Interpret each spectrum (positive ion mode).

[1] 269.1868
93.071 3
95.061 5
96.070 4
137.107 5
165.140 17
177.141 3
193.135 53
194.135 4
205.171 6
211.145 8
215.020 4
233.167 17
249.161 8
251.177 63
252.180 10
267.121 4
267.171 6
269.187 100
Composition C14H25N2O3+; not identified further. Estimated probability 0.97. Eluted at 2.7 min.
Peak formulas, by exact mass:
- m/z 93.071 C7H9+
- m/z 95.061 C5H7N2+
- m/z 137.107 C8H13N2+
- m/z 165.140 C10H17N2+
- m/z 177.141 C11H17N2+ loss of C3H8O3
- m/z 193.135 C11H17N2O+ loss of C3H8O2
- m/z 205.171 C13H21N2+ loss of CH2O2 + H2O
- m/z 211.145 C11H19N2O2+ loss of C3H6O
- m/z 233.167 C14H21N2O+ loss of 2 H2O
- m/z 251.177 C14H23N2O2+ loss of H2O
- m/z 269.187 C14H25N2O3+ precursor

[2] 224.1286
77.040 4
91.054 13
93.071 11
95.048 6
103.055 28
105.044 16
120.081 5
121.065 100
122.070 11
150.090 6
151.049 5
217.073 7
Composition C12H18NO3+; not identified further. Estimated probability 1.00. Eluted at 1.0 min.
Peak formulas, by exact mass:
- m/z 77.040 C6H5+
- m/z 93.071 C7H9+
- m/z 103.055 C8H7+
- m/z 120.081 C8H10N+
- m/z 121.065 C8H9O+

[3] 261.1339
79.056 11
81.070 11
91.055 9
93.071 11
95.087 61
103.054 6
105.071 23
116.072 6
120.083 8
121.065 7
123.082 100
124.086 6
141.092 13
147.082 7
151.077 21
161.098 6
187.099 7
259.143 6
Composition C12H21O6+; not identified further. Estimated probability 0.99. Eluted at 2.7 min.
Peak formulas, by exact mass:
- m/z 81.070 C6H9+
- m/z 91.055 C7H7+
- m/z 93.071 C7H9+
- m/z 95.087 C7H11+
- m/z 105.071 C8H9+
- m/z 121.065 C8H9O+
- m/z 123.082 C8H11O+
- m/z 141.092 C8H13O2+
- m/z 147.082 C10H11O+
- m/z 151.077 C9H11O2+
- m/z 161.098 C11H13O+
- m/z 187.099 C9H15O4+ loss of C3H6O2

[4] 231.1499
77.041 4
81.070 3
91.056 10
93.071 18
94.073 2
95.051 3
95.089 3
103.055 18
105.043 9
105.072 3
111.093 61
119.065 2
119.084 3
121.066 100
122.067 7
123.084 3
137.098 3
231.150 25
Composition C14H19N2O+; not identified further. Estimated probability 0.99. Eluted at 2.7 min.
Peak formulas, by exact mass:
- m/z 91.056 C7H7+
- m/z 93.071 C7H9+
- m/z 103.055 C8H7+
- m/z 111.093 C6H11N2+
- m/z 121.066 C8H9O+
- m/z 231.150 C14H19N2O+ precursor

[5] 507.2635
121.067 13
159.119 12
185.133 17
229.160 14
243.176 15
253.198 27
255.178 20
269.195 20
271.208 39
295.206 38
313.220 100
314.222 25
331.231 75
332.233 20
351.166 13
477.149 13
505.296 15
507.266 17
Likely formula C27H38O9 ([M+H]+, ion C27H39O9+). Estimated probability 0.90. Eluted at 4.4 min.
Peak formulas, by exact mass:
- m/z 159.119 C12H15+
- m/z 185.133 C14H17+
- m/z 229.160 C16H21O+
- m/z 243.176 C17H23O+
- m/z 253.198 C19H25+
- m/z 271.208 C19H27O+
- m/z 295.206 C21H27O+
- m/z 313.220 C21H29O2+
- m/z 331.231 C21H31O3+
- m/z 351.166 C15H27O9+
- m/z 507.266 C27H39O9+ precursor
Chance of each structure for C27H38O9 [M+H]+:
- 11-Hydroxyprogesterone 11-glucuronide, CC(=O)C1CCC2C3CCC4=CC(=O)CCC4(C)C3C(OC3OC(C(=O)O)C(O)C(O)C3O)CC12C (47%)
- CC(=O)C1(OC2OC(C(=O)O)C(O)C(O)C2O)CCC2C3CCC4=CC(=O)CCC4(C)C3CCC21C (in silico) (3%)
- none of these (50%)

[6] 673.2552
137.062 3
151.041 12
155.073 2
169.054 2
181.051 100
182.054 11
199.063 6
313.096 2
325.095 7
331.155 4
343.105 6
Composition C34H41O14+; not identified further. Estimated probability 0.97. Eluted at 4.0 min.
Peak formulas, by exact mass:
- m/z 151.041 C8H7O3+
- m/z 181.051 C9H9O4+
- m/z 325.095 C15H17O8+
- m/z 343.105 C15H19O9+

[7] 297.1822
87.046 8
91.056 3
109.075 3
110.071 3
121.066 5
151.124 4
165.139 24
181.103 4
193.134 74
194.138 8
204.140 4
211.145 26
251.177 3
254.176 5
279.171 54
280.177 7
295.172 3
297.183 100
Tentative composition C15H25N2O4+. Estimated probability 0.60. Eluted at 2.8 min.
Peak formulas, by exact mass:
- m/z 87.046 C4H7O2+
- m/z 91.056 C7H7+
- m/z 121.066 C8H9O+
- m/z 151.124 C9H15N2+
- m/z 165.139 C10H17N2+
- m/z 181.103 C14H13+
- m/z 193.134 C11H17N2O+
- m/z 204.140 C13H18NO+ loss of C2H7NO3
- m/z 211.145 C11H19N2O2+ loss of C4H6O2
- m/z 251.177 C14H23N2O2+ loss of CH2O2
- m/z 254.176 C14H24NO3+ loss of HNCO
- m/z 279.171 C15H23N2O3+ loss of H2O
- m/z 297.183 C15H25N2O4+ precursor

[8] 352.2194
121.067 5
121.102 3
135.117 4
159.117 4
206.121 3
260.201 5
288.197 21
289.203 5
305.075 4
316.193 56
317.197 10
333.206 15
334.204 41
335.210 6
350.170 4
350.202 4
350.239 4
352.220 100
No annotation. Eluted at 4.3 min.

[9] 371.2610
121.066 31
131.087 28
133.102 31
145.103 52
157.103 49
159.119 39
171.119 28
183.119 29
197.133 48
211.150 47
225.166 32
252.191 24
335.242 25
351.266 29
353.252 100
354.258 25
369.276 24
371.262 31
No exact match. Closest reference: a known compound, CC(C=CC(=O)O)C1CCC2C3C(O)CC4CC(O)CCC4(C)C3CCC12C ([M+H-H2O]+ 373.2737), shifted by -2.0157 (-H2). Ion formula C24H35O3+. The link is tentative. Eluted at 4.2 min.
Peak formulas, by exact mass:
- m/z 131.087 C10H11+
- m/z 133.102 C10H13+
- m/z 145.103 C11H13+
- m/z 157.103 C12H13+
- m/z 171.119 C13H15+
- m/z 183.119 C14H15+
- m/z 197.133 C15H17+
- m/z 211.150 C16H19+
- m/z 225.166 C17H21+
- m/z 252.191 C19H24+•
- m/z 353.252 C24H33O2+ loss of H2O
- m/z 371.262 C24H35O3+ precursor

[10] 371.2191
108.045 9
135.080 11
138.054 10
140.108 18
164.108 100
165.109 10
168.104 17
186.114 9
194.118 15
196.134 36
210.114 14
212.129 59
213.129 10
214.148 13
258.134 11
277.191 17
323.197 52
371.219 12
Tentative composition C18H31N2O6+. Estimated probability 0.78. Eluted at 2.4 min.
Peak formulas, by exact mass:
- m/z 108.045 C6H6NO+
- m/z 135.080 C9H11O+
- m/z 140.108 C8H14NO+
- m/z 164.108 C10H14NO+
- m/z 168.104 C9H14NO2+
- m/z 186.114 C9H16NO3+
- m/z 194.118 C11H16NO2+
- m/z 196.134 C11H18NO2+
- m/z 210.114 C11H16NO3+
- m/z 212.129 C11H18NO3+
- m/z 213.129 C15H17O+
- m/z 258.134 C12H20NO5+
- m/z 277.191 C16H25N2O2+ loss of C2H6O4
- m/z 323.197 C17H27N2O4+ loss of CH4O2
- m/z 371.219 C18H31N2O6+ precursor

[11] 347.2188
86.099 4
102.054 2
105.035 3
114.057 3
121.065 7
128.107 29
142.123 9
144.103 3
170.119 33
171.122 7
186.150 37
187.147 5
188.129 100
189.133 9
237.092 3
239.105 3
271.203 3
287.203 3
Likely formula C16H30N2O6 ([M+H]+, ion C16H31N2O6+). Class: Carboxylic acids and derivatives. Estimated probability 0.92. Eluted at 2.7 min.
Peak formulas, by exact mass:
- m/z 121.065 C8H9O+
- m/z 128.107 C7H14NO+
- m/z 142.123 C8H16NO+
- m/z 170.119 C9H16NO2+
- m/z 186.150 C10H20NO2+
- m/z 187.147 C9H19N2O2+
- m/z 188.129 C9H18NO3+

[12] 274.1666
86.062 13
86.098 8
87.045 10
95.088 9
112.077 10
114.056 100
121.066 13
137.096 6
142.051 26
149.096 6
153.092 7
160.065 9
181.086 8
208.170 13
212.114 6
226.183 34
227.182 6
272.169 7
Composition C13H24NO5+; not identified further. Estimated probability 0.99. Eluted at 2.8 min.
Peak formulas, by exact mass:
- m/z 87.045 C4H7O2+
- m/z 112.077 C6H10NO+
- m/z 114.056 C5H8NO2+
- m/z 121.066 C8H9O+
- m/z 137.096 C9H13O+
- m/z 142.051 C6H8NO3+
- m/z 153.092 C9H13O2+
- m/z 181.086 C10H13O3+ loss of C3H11NO2

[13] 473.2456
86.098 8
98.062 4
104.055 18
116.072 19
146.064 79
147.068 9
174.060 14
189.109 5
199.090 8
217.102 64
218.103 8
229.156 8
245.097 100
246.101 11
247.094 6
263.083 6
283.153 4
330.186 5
Likely formula C21H36N4O6S ([M+H]+, ion C21H37N4O6S+). Estimated probability 0.97. Eluted at 3.6 min.
Peak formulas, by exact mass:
- m/z 86.098 C5H12N+
- m/z 98.062 C5H8NO+
- m/z 116.072 C5H10NO2+
- m/z 146.064 C6H12NOS+
- m/z 174.060 C7H12NO2S+
- m/z 199.090 C9H15N2OS+
- m/z 229.156 C11H21N2O3+
- m/z 247.094 C9H15N2O6+
- m/z 263.083 C8H15N4O4S+
- m/z 283.153 C19H23S+
Chance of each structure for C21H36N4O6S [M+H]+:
- CCC(C)C(NC(=O)C(C)NC(=O)C(CCSC)NC(C)=O)C(=O)N1CCCC1C(=O)O (in silico) (9%)
- CSCCC(NC(C)=O)C(=O)NC(C)C(=O)NC(CC(C)C)C(=O)N1CCCC1C(=O)O (in silico) (5%)
- none of these (86%)

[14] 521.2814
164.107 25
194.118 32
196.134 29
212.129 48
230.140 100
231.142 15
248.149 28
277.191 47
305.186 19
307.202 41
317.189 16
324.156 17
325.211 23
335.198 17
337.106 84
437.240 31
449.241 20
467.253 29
Likely formula C22H40N4O10 ([M+H]+, ion C22H41N4O10+). Class: Carboxylic acids and derivatives. Estimated probability 0.91. Eluted at 0.9 min.
Peak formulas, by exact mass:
- m/z 164.107 C8H12N4+•
- m/z 194.118 C11H16NO2+
- m/z 212.129 C11H18NO3+
- m/z 230.140 C11H20NO4+
- m/z 277.191 C16H25N2O2+
- m/z 307.202 C17H27N2O3+
- m/z 325.211 C12H29N4O6+
- m/z 467.253 C22H35N4O7+ loss of 3 H2O

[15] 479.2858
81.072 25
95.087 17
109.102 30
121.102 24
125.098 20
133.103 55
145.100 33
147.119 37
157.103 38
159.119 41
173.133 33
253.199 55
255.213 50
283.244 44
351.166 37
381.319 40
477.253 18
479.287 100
Composition C27H43O5S+; not identified further. Another ion of the same compound would help confirm this. Estimated probability 0.90. Eluted at 4.5 min.
Peak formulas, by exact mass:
- m/z 95.087 C7H11+
- m/z 109.102 C8H13+
- m/z 121.102 C9H13+
- m/z 125.098 C8H13O+
- m/z 133.103 C10H13+
- m/z 147.119 C11H15+
- m/z 157.103 C12H13+
- m/z 159.119 C12H15+
- m/z 173.133 C13H17+
- m/z 255.213 C19H27+
- m/z 283.244 C21H31+
- m/z 351.166 C19H27O4S+
- m/z 381.319 C27H41O+ loss of H2O4S
- m/z 479.287 C27H43O5S+ precursor

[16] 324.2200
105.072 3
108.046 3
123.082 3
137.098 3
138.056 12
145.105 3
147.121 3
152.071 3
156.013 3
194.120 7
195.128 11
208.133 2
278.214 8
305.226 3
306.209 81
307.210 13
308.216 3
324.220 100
Likely formula C18H29NO4 ([M+H]+, ion C18H30NO4+). Estimated probability 0.98. Eluted at 4.3 min.
Peak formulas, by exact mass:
- m/z 138.056 C7H8NO2+
- m/z 194.120 C11H16NO2+
- m/z 195.128 C11H17NO2+•
- m/z 278.214 C17H28NO2+ loss of CH2O2
- m/z 306.209 C18H28NO3+ loss of H2O
- m/z 324.220 C18H30NO4+ precursor

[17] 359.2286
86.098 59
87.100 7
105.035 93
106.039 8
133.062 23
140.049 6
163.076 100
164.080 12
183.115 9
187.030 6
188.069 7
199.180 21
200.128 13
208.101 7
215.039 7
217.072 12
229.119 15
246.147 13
Likely formula C16H30N4O5 ([M+H]+, ion C16H31N4O5+). Class: Polypeptides. Estimated probability 0.92. Eluted at 0.9 min.
Peak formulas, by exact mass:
- m/z 86.098 C5H12N+
- m/z 105.035 C7H5O+
- m/z 133.062 C4H9N2O3+
- m/z 163.076 C10H11O2+
- m/z 183.115 C9H15N2O2+
- m/z 217.072 C7H11N3O5+•
- m/z 229.119 C10H17N2O4+
- m/z 246.147 C10H20N3O4+
Chance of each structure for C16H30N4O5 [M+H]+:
- Ile-Leu-Asn, CCC(C)C(N)C(=O)NC(CC(C)C)C(=O)NC(CC(N)=O)C(=O)O (6%)
- Leu-Leu-Asn, CC(C)CC(N)C(=O)NC(CC(C)C)C(=O)NC(CC(N)=O)C(=O)O (6%)
- none of these (88%)

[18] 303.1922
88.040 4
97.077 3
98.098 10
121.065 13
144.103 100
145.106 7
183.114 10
Likely formula C14H26N2O5 ([M+H]+, ion C14H27N2O5+). Estimated probability 0.95. Eluted at 2.7 min.
Peak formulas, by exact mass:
- m/z 98.098 C6H12N+
- m/z 121.065 C8H9O+
- m/z 144.103 C7H14NO2+
- m/z 183.114 C9H15N2O2+

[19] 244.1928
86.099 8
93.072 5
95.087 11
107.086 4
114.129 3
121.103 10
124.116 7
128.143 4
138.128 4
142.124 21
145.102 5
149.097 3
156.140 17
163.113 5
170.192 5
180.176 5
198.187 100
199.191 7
Likely formula C13H25NO3 ([M+H]+, ion C13H26NO3+). Class: Carboxylic acids and derivatives. Estimated probability 0.96. Eluted at 3.6 min.
Peak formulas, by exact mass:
- m/z 95.087 C7H11+
- m/z 121.103 C9H13+
- m/z 128.143 C8H18N+
- m/z 142.124 C8H16NO+
- m/z 145.102 C11H13+ loss of C2H13NO3
- m/z 156.140 C9H18NO+ loss of C4H8O2
- m/z 163.113 C11H15O+ loss of C2H11NO2
- m/z 170.192 C11H24N+ loss of C2H2O3
- m/z 180.176 C12H22N+ loss of CH2O2 + H2O
- m/z 198.187 C12H24NO+ loss of CH2O2

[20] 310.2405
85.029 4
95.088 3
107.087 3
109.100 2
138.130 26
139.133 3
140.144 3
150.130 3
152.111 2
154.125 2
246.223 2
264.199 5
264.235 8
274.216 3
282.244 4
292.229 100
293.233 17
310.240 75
Composition C18H32NO3+; not identified further. Estimated probability 0.99. Eluted at 4.1 min.
Peak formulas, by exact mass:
- m/z 264.199 C16H26NO2+ loss of C2H6O
- m/z 264.235 C17H30NO+ loss of CH2O2
- m/z 292.229 C18H30NO2+ loss of H2O
- m/z 310.240 C18H32NO3+ precursor

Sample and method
Sample origin: Homo sapiens
Mass spectrometer: maXis
Study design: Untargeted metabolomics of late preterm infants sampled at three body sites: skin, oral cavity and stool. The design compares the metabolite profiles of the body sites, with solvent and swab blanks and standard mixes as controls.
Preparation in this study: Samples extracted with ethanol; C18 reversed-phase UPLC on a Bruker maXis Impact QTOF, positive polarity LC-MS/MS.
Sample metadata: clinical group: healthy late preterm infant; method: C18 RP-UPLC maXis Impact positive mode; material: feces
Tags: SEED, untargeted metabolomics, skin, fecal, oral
